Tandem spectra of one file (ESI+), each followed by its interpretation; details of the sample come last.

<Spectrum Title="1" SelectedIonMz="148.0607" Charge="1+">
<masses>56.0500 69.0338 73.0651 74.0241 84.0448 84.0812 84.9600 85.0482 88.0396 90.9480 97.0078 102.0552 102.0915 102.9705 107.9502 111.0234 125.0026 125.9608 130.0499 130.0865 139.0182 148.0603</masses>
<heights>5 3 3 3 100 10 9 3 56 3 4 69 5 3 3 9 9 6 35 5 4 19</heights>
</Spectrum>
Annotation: Level 3: related to the [M+H]+ ion of a known compound, CC(O)CNC(CO)C(=O)O, with -CH4 (-16.0313 Da). Formula C5H9NO4, [M+H]+. Treat the relationship as a lead only. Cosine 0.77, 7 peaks. tR 82 s.
Assigned peaks: 56.0500 C3H6N+ | 84.0448 C4H6NO+ | 88.0396 C3H6NO2+ | 102.0552 C4H8NO2+ | 130.0499 C5H8NO3+ | 148.0603 C5H10NO4+ (precursor)

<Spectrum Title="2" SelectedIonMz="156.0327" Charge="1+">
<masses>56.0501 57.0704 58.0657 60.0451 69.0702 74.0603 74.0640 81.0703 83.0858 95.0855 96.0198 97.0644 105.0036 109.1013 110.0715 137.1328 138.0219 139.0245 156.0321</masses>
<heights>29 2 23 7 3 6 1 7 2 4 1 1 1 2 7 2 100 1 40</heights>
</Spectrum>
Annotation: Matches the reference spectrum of Cysteinolic acid. Formula C3H9NO4S, ion [M+H]+, structure NC(CO)CS(=O)(=O)O. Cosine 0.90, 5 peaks. tR 82 s.
Assigned peaks: 56.0501 C3H6N+ | 58.0657 C3H8N+ | 60.0451 C2H6NO+ | 74.0603 C3H8NO+ | 138.0219 C3H8NO3S+ | 156.0321 C3H10NO4S+ (precursor)

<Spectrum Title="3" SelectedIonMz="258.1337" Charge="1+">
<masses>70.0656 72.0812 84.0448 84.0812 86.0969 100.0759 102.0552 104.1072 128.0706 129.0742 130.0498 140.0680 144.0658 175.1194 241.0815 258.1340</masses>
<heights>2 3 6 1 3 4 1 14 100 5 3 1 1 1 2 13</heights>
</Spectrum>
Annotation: Tentative composition C12H20NO5+. tR 83 s.
Assigned peaks: 84.0448 C4H6NO+ | 104.1072 C5H14NO+ | 128.0706 C6H10NO2+ | 258.1340 C12H20NO5+ (precursor)

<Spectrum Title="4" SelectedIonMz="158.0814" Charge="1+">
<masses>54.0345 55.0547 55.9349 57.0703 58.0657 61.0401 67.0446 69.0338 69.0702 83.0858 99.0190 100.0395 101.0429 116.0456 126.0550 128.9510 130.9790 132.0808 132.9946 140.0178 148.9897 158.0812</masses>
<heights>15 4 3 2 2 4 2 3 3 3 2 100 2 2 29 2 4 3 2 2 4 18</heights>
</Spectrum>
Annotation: The ion is C7H12NO3+. tR 83 s.
Assigned peaks: 54.0345 C3H4N+ | 100.0395 C4H6NO2+ | 126.0550 C6H8NO2+ | 158.0812 C7H12NO3+ (precursor)

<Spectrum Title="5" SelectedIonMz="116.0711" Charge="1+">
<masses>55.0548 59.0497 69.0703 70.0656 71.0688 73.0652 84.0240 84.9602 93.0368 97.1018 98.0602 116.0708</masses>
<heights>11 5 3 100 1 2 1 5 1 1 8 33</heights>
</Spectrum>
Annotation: The ion is C5H10NO2+. May be an in-source fragment. tR 81 s.
Assigned peaks: 55.0548 C4H7+ | 59.0497 C3H7O+ | 70.0656 C4H8N+ | 98.0602 C5H8NO+ | 116.0708 C5H10NO2+ (precursor)

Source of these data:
Source: Pavona decussata
Mass spectrometer: ThermoTM Q-ExactiveTM mass spectrometer
Preparation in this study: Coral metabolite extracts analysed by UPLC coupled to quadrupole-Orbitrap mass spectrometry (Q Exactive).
Material: coral
Project: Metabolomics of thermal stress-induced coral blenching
